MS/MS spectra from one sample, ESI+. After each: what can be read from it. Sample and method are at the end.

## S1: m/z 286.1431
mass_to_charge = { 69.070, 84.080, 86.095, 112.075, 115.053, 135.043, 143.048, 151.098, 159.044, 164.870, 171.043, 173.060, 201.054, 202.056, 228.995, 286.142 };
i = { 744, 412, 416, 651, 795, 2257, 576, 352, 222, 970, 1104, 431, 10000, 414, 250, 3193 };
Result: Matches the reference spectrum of Piperine. Formula C17H19NO3, ion [M+H]+, structure O=C(C=CC=Cc1ccc2c(c1)OCO2)N1CCCCC1. Compound class: Alkaloids and derivatives. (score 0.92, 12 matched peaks).
Peaks: 69.070 C5H9+ | 84.080 C5H10N+ tetrahydropyridinium (piperidine type) | 112.075 C6H10NO+ from *C(=O)N1CCCCC1 | 115.053 C9H7+ | 135.043 C8H7O2+ | 143.048 C10H7O+ | 159.044 C10H7O2+ | 171.043 C11H7O2+ | 173.060 C11H9O2+ from *C=CC=Cc1ccc2c(c1)OCO2 | 201.054 C12H9O3+ from *C(=O)C=CC=Cc1ccc2c(c1)OCO2 | 286.142 C17H20NO3+ precursor

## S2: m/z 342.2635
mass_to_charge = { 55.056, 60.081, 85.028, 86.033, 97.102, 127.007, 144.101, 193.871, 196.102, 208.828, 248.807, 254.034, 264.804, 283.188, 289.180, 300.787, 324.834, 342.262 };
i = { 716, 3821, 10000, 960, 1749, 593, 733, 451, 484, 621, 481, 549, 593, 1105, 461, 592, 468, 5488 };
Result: CAR 12:1, C19H35NO4, [M+H]+; acylcarnitine by its class-specific fragments. Double-bond position and branching are not determined.
Peaks: 60.081 C3H10N+ | 85.028 C4H5O2+ | 97.102 C7H13+ | 144.101 C7H14NO2+ | 283.188 C16H27O4+ loss of C3H9N | 342.262 C19H36NO4+ precursor

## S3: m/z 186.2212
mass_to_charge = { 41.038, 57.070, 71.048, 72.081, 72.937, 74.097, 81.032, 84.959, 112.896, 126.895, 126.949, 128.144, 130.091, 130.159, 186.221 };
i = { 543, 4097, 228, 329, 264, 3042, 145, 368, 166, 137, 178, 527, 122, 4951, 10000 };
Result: Composition C12H28N+; not identified further. Likely class: Organonitrogen compounds. Estimated probability 1.00.
Peaks: 41.038 C3H5+ | 57.070 C4H9+ | 72.081 C4H10N+ | 74.097 C4H12N+ | 128.144 C8H18N+ loss of C4H10 | 130.159 C8H20N+ loss of C4H8 | 186.221 C12H28N+ precursor

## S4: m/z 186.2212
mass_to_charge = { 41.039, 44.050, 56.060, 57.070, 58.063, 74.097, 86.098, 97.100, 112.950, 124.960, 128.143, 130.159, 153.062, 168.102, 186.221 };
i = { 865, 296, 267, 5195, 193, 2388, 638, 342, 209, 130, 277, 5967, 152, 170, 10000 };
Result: Composition C12H28N+; not identified further. Likely class: Organonitrogen compounds. Estimated probability 1.00.
Peaks: 41.039 C3H5+ | 44.050 C2H6N+ | 57.070 C4H9+ | 74.097 C4H12N+ | 97.100 C7H13+ loss of C5H15N | 128.143 C8H18N+ loss of C4H10 | 130.159 C8H20N+ loss of C4H8 | 186.221 C12H28N+ precursor

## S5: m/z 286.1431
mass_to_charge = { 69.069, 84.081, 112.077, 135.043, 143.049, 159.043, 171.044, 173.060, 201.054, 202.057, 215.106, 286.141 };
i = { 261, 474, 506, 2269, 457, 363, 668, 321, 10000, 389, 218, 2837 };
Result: [M+H]+ of Piperine (C17H19NO3); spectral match. O=C(C=CC=Cc1ccc2c(c1)OCO2)N1CCCCC1. Compound class: Alkaloids and derivatives. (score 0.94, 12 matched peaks).
Peaks: 69.069 C5H9+ | 84.081 C5H10N+ tetrahydropyridinium (piperidine type) | 135.043 C8H7O2+ | 143.049 C10H7O+ | 159.043 C10H7O2+ | 171.044 C11H7O2+ | 173.060 C11H9O2+ from *C=CC=Cc1ccc2c(c1)OCO2 | 201.054 C12H9O3+ from *C(=O)C=CC=Cc1ccc2c(c1)OCO2 | 286.141 C17H20NO3+ precursor

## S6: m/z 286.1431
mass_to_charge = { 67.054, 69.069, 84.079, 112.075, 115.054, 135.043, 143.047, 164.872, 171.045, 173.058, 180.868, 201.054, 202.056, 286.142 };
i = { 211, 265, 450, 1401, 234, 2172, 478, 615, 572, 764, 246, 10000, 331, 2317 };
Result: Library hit: Piperine; C17H19NO3; [M+H]+; O=C(C=CC=Cc1ccc2c(c1)OCO2)N1CCCCC1. Compound class: Alkaloids and derivatives. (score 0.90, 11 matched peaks).
Peaks: 69.069 C5H9+ | 112.075 C6H10NO+ from *C(=O)N1CCCCC1 | 115.054 C9H7+ | 135.043 C8H7O2+ | 171.045 C11H7O2+ | 201.054 C12H9O3+ from *C(=O)C=CC=Cc1ccc2c(c1)OCO2 | 286.142 C17H20NO3+ precursor

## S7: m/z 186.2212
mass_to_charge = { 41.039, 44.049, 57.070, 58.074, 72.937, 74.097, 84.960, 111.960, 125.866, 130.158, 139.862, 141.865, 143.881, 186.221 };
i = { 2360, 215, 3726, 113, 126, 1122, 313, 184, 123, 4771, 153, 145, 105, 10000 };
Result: Composition C12H28N+; not identified further. Likely class: Organonitrogen compounds. Estimated probability 1.00.
Peaks: 41.039 C3H5+ | 44.049 C2H6N+ | 57.070 C4H9+ | 74.097 C4H12N+ | 130.158 C8H20N+ loss of C4H8 | 186.221 C12H28N+ precursor

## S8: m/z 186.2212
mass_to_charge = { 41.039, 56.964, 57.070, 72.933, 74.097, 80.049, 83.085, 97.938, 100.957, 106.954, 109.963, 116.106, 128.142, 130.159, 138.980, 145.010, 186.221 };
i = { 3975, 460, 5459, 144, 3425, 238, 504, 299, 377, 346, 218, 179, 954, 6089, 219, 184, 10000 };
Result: Composition C12H28N+; not identified further. Likely class: Organonitrogen compounds. Estimated probability 1.00.
Peaks: 41.039 C3H5+ | 57.070 C4H9+ | 74.097 C4H12N+ | 83.085 C6H11+ | 130.159 C8H20N+ loss of C4H8 | 186.221 C12H28N+ precursor

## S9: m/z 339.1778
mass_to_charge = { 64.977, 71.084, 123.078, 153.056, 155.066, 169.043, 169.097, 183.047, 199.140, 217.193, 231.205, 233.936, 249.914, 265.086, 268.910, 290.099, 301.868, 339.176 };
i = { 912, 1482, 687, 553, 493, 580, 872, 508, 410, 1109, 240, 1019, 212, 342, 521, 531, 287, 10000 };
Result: Unassigned.

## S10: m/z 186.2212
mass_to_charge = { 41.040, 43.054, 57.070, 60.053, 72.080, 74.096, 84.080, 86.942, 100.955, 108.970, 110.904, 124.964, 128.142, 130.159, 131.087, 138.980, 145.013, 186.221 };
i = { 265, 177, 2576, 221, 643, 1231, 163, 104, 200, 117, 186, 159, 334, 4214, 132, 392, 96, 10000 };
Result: Composition C12H28N+; not identified further. Likely class: Organonitrogen compounds. Estimated probability 1.00.
Peaks: 43.054 C3H7+ | 57.070 C4H9+ | 72.080 C4H10N+ | 74.096 C4H12N+ | 128.142 C8H18N+ loss of C4H10 | 130.159 C8H20N+ loss of C4H8 | 186.221 C12H28N+ precursor

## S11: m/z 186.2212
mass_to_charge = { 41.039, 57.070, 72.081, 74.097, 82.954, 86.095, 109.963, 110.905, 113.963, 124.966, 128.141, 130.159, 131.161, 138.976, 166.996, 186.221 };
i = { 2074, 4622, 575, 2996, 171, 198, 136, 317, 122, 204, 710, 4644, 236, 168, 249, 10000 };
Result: Composition C12H28N+; not identified further. Likely class: Organonitrogen compounds. Estimated probability 1.00.
Peaks: 41.039 C3H5+ | 57.070 C4H9+ | 72.081 C4H10N+ | 74.097 C4H12N+ | 130.159 C8H20N+ loss of C4H8 | 186.221 C12H28N+ precursor

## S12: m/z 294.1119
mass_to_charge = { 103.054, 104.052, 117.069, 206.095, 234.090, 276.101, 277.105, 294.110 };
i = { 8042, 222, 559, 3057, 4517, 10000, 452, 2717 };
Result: [M+H]+, C18H15NO3, c1ccccc1-c1nc(CCC(=O)O)oc1-c1ccccc1, oxaprozin [level 2] A positional isomer or stereoisomer could give the same spectrum. (Organoheterocyclic compounds > Azoles). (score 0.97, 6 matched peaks).
Peaks: 103.054 C8H7+ | 117.069 C9H9+ | 206.095 C15H12N+ loss of C3H4O3 | 234.090 C16H12NO+ from *Cc1nc(-c2ccccc2)c(-c2ccccc2)o1 | 276.101 C18H14NO2+ loss of H2O | 294.110 C18H16NO3+ precursor

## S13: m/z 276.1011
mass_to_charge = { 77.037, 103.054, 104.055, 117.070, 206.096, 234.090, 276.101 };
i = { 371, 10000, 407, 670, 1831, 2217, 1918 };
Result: [M+H-H2O]+ of C18H15NO3: oxaprozin, O=C(O)CCc1nc(-c2ccccc2)c(-c2ccccc2)o1. Likely class: Azoles. Estimated probability 0.91.
Peaks: 103.054 C8H7+ | 117.070 C9H9+ | 206.096 C15H12N+ loss of C3H2O2 | 234.090 C16H12NO+ loss of C2H2O | 276.101 C18H14NO2+ precursor
Ranked candidates for C18H15NO3 [M+H-H2O]+: 91% oxaprozin, O=C(O)CCc1nc(-c2ccccc2)c(-c2ccccc2)o1 | 9% not listed

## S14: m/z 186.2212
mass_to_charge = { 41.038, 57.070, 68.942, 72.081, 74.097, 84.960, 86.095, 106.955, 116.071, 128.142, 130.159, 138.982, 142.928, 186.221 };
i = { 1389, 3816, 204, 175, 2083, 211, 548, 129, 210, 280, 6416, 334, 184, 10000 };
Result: Composition C12H28N+; not identified further. Likely class: Organonitrogen compounds. Estimated probability 1.00.
Peaks: 41.038 C3H5+ | 57.070 C4H9+ | 74.097 C4H12N+ | 86.095 C5H12N+ | 130.159 C8H20N+ loss of C4H8 | 186.221 C12H28N+ precursor

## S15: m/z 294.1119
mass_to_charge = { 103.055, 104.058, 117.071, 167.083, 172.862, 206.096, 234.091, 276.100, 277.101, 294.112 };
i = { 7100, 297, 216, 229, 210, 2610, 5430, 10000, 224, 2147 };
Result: Level 2: oxaprozin | C18H15NO3 | [M+H]+ | O=C(O)CCc1nc(-c2ccccc2)c(-c2ccccc2)o1 No standard was run, so an isomer is possible. Class: Organoheterocyclic compounds / Azoles. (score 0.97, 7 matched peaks).
Peaks: 103.055 C8H7+ | 206.096 C15H12N+ loss of C3H4O3 | 234.091 C16H12NO+ from *Cc1nc(-c2ccccc2)c(-c2ccccc2)o1 | 276.100 C18H14NO2+ loss of H2O | 294.112 C18H16NO3+ precursor

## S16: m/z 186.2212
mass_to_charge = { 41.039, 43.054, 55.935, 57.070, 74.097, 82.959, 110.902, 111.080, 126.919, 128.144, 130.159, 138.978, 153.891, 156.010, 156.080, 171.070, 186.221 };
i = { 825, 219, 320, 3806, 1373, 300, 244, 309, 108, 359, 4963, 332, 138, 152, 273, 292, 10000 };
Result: Composition C12H28N+; not identified further. Likely class: Organonitrogen compounds. Estimated probability 1.00.
Peaks: 41.039 C3H5+ | 43.054 C3H7+ | 57.070 C4H9+ | 74.097 C4H12N+ | 128.144 C8H18N+ loss of C4H10 | 130.159 C8H20N+ loss of C4H8 | 186.221 C12H28N+ precursor

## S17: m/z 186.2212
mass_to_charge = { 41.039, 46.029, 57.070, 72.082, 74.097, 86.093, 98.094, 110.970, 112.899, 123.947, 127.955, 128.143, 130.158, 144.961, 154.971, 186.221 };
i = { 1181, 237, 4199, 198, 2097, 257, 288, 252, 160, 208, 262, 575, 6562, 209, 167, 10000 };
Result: Composition C12H28N+; not identified further. Likely class: Organonitrogen compounds. Estimated probability 1.00.
Peaks: 41.039 C3H5+ | 57.070 C4H9+ | 74.097 C4H12N+ | 128.143 C8H18N+ loss of C4H10 | 130.158 C8H20N+ loss of C4H8 | 186.221 C12H28N+ precursor

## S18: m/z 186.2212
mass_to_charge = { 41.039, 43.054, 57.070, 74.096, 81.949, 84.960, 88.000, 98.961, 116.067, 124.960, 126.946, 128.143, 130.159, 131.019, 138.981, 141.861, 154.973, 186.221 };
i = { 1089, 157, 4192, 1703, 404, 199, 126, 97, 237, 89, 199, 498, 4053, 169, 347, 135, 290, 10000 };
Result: Composition C12H28N+; not identified further. Likely class: Organonitrogen compounds. Estimated probability 1.00.
Peaks: 41.039 C3H5+ | 57.070 C4H9+ | 74.096 C4H12N+ | 128.143 C8H18N+ loss of C4H10 | 130.159 C8H20N+ loss of C4H8 | 186.221 C12H28N+ precursor

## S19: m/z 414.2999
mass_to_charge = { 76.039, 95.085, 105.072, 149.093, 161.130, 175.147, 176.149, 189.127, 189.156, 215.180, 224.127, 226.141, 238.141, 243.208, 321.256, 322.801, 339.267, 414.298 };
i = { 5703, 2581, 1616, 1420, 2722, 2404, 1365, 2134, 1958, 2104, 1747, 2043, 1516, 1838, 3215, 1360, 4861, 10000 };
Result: [M+H-2H2O]+ of C26H43NO5: Glycoursodeoxycholic acid, CC(CCC(=O)NCC(=O)O)C1CCC2C3C(O)CC4CC(O)CCC4(C)C3CCC12C, or an isomer much like it. Likely class: Steroids and steroid derivatives. Estimated probability 0.93.
Peaks: 76.039 C2H6NO2+ | 95.085 C7H11+ | 175.147 C13H19+ | 189.127 C13H17O+ | 215.180 C16H23+ | 224.127 C12H18NO3+ | 321.256 C24H33+ loss of C2H7NO3 | 339.267 C24H35O+ loss of C2H5NO2 | 414.298 C26H40NO3+ precursor
Ranked candidates: 46% Glycoursodeoxycholic acid, CC(CCC(=O)NCC(=O)O)C1CCC2C3C(O)CC4CC(O)CCC4(C)C3CCC12C as [M+H-2H2O]+ | 8% CC(CCC(=O)NCC(=O)O)C1CCC2C3CC=C4CC(O)CCC4(C)C3CCC12C as [M+H-H2O]+ | 8% Glycohyodeoxycholic acid, CC(CCC(=O)NCC(=O)O)C1CCC2C3CC(O)C4CC(O)CCC4(C)C3CCC12C as [M+H-2H2O]+ | 38% not listed

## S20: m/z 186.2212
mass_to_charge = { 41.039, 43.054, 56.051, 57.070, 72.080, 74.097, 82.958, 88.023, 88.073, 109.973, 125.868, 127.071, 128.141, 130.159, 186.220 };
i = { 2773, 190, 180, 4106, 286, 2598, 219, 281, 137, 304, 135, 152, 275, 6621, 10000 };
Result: Composition C12H28N+; not identified further. Likely class: Organonitrogen compounds. Estimated probability 1.00.
Peaks: 41.039 C3H5+ | 57.070 C4H9+ | 72.080 C4H10N+ | 74.097 C4H12N+ | 130.159 C8H20N+ loss of C4H8 | 186.220 C12H28N+ precursor

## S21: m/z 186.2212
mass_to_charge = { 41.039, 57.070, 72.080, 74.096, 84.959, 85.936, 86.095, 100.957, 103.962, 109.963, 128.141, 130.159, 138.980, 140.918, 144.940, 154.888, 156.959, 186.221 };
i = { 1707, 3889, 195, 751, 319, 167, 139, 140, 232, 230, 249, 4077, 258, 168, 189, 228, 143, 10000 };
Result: Composition C12H28N+; not identified further. Likely class: Organonitrogen compounds. Estimated probability 1.00.
Peaks: 41.039 C3H5+ | 57.070 C4H9+ | 72.080 C4H10N+ | 74.096 C4H12N+ | 130.159 C8H20N+ loss of C4H8 | 186.221 C12H28N+ precursor

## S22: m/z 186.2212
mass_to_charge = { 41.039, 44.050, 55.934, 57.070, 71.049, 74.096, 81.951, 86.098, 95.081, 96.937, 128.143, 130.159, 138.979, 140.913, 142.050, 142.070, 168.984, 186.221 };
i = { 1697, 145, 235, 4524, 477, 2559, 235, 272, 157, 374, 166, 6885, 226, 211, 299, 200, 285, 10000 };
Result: Composition C12H28N+; not identified further. Likely class: Organonitrogen compounds. Estimated probability 1.00.
Peaks: 41.039 C3H5+ | 57.070 C4H9+ | 74.096 C4H12N+ | 130.159 C8H20N+ loss of C4H8 | 186.221 C12H28N+ precursor

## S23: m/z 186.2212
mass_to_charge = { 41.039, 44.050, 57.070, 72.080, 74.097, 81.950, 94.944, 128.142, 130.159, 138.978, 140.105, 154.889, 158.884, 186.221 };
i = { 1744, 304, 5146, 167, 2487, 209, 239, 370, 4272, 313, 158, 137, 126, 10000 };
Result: Composition C12H28N+; not identified further. Likely class: Organonitrogen compounds. Estimated probability 1.00.
Peaks: 41.039 C3H5+ | 44.050 C2H6N+ | 57.070 C4H9+ | 74.097 C4H12N+ | 128.142 C8H18N+ loss of C4H10 | 130.159 C8H20N+ loss of C4H8 | 186.221 C12H28N+ precursor

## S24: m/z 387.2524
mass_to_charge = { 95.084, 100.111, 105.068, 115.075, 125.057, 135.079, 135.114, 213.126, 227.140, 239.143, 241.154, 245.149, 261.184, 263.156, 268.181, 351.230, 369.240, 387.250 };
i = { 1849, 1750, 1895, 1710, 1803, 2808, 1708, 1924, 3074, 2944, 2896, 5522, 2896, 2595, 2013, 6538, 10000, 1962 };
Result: Composition C24H35O4+; not identified further. Likely class: Steroids and steroid derivatives. Estimated probability 0.99.
Peaks: 115.075 C6H11O2+ | 213.126 C15H17O+ | 239.143 C17H19O+ | 261.184 C17H25O2+ | 268.181 C19H24O+• | 351.230 C24H31O2+ loss of 2 H2O | 369.240 C24H33O3+ loss of H2O | 387.250 C24H35O4+ precursor
Ranked candidates: 21% Bufalin, CC12CCC(O)CC1CCC1C2CCC2(C)C(c3ccc(=O)oc3)CCC12O as [M+H]+ | 10% 12alpha-hydroxy-3-oxochola-4,6-dien-24-oate, CC(CCC(=O)O)C1CCC2C3C=CC4=CC(=O)CCC4(C)C3CC(O)C12C as [M+H]+ | 4% 3,12-Dioxo-5beta-chol-8(14)-en-24-oic Acid, CC(CCC(=O)O)C1CCC2=C3CCC4CC(=O)CCC4(C)C3CC(=O)C21C as [M+H]+ | 4% 3alpha,12alpha-Dihydroxy-6-oxo-5beta-chol-7-en-24-oic Acid, CC(CCC(=O)O)C1CCC2C3=CC(=O)C4CC(O)CCC4(C)C3CC(O)C21C as [M+H-H2O]+ | 61% not listed

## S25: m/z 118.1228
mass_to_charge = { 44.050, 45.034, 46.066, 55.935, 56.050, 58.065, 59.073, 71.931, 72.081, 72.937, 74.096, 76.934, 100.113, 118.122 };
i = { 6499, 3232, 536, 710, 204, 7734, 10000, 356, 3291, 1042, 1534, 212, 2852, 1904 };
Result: Composition C6H16NO+; not identified further. Likely class: Organonitrogen compounds. Estimated probability 1.00.
Peaks: 44.050 C2H6N+ loss of C4H10O | 45.034 C2H5O+ loss of C4H11N | 46.066 C2H8N+ loss of C4H8O | 58.065 C3H8N+ loss of C3H8O | 72.081 C4H10N+ loss of C2H6O | 74.096 C4H12N+ loss of C2H4O | 100.113 C6H14N+ loss of H2O | 118.122 C6H16NO+ precursor

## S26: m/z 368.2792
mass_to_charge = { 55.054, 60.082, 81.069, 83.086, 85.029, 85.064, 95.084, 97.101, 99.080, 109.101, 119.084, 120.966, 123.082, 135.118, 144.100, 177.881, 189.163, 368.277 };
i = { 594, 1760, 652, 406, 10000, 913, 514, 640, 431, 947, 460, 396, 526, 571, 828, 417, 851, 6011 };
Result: Composition C21H38NO4+; not identified further. Likely class: Fatty Acyls. Estimated probability 1.00.
Peaks: 55.054 C4H7+ | 81.069 C6H9+ | 83.086 C6H11+ | 85.029 C4H5O2+ | 85.064 C5H9O+ | 97.101 C7H13+ | 99.080 C6H11O+ | 109.101 C8H13+ | 119.084 C9H11+ | 189.163 C14H21+ | 368.277 C21H38NO4+ precursor

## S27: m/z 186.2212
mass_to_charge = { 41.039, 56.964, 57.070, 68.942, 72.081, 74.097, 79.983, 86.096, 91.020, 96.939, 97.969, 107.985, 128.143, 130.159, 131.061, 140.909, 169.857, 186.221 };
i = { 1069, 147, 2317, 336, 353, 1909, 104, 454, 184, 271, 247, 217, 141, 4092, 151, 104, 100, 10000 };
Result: Composition C12H28N+; not identified further. Likely class: Organonitrogen compounds. Estimated probability 1.00.
Peaks: 41.039 C3H5+ | 57.070 C4H9+ | 72.081 C4H10N+ | 74.097 C4H12N+ | 86.096 C5H12N+ | 130.159 C8H20N+ loss of C4H8 | 186.221 C12H28N+ precursor

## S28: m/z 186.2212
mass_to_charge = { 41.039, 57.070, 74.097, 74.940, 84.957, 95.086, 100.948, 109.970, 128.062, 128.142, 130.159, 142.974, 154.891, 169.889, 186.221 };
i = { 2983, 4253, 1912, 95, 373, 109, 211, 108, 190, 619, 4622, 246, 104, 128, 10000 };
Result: Composition C12H28N+; not identified further. Likely class: Organonitrogen compounds. Estimated probability 1.00.
Peaks: 41.039 C3H5+ | 57.070 C4H9+ | 74.097 C4H12N+ | 128.142 C8H18N+ loss of C4H10 | 130.159 C8H20N+ loss of C4H8 | 186.221 C12H28N+ precursor

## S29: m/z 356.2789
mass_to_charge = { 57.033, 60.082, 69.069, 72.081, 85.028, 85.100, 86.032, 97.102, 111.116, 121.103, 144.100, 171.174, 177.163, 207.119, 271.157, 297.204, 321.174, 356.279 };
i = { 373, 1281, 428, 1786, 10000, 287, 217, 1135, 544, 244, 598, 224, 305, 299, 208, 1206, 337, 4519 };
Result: Lipid: CAR 13:1 (C20H37NO4, [M+H]+). The chain is known only by its carbons and double bonds.
Peaks: 60.082 C3H10N+ | 69.069 C5H9+ | 72.081 C4H10N+ | 85.028 C4H5O2+ | 111.116 C8H15+ | 297.204 C17H29O4+ loss of C3H9N | 356.279 C20H38NO4+ precursor

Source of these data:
Source: Homo sapiens
Mass spectrometer: 6545 Q-TOF LC/MS
Project: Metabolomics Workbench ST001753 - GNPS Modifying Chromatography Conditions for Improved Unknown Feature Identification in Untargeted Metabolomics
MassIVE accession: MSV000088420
